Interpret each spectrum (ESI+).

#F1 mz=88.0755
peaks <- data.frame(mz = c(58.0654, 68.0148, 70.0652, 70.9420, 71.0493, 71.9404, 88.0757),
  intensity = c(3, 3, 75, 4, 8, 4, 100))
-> The ion is C4H10NO+. Retention time: 913 s.
Ranked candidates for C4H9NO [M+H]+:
- 3-methylazetidin-2-ol, CC1CNC1O 0.10
- 3-aminobut-3-en-2-ol, C=C(N)C(C)O 0.08
- 2-(1-Aziridinyl)ethanol, OCCN1CC1 0.06
- 2-aminobut-3-en-2-ol, C=CC(C)(N)O 0.04
- other 0.72
Annotated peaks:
- 58.0654 = C3H8N+ (CH2O lost)
- 70.0652 = C4H8N+ (H2O lost)
- 71.0493 = C4H7O+ (NH3 lost)
- 88.0757 = C4H10NO+ (precursor)

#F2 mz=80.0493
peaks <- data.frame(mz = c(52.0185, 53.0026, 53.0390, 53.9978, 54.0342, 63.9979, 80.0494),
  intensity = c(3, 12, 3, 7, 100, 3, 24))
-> The ion is C5H6N+. Retention time: 916 s.
Annotated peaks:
- 54.0342 = C3H4N+ (C2H2 lost)
- 80.0494 = C5H6N+ (precursor)

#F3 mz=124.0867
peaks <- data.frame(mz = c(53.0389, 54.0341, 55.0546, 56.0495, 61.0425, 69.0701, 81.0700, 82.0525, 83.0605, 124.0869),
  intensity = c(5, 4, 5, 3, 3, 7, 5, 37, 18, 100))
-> The ion is C6H10N3+. Retention time: 918 s.
Annotated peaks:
- 53.0389 = C4H5+ (C2H5N3 lost)
- 54.0341 = C3H4N+ (C3H6N2 lost)
- 55.0546 = C4H7+ (C2H3N3 lost)
- 56.0495 = C3H6N+ (C3H4N2 lost)
- 69.0701 = C5H9+ (CHN3 lost)
- 83.0605 = C4H7N2+ (C2H3N lost)
- 124.0869 = C6H10N3+ (precursor)

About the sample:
Organism: Homo sapiens
Acquired on: Q Exactive
Run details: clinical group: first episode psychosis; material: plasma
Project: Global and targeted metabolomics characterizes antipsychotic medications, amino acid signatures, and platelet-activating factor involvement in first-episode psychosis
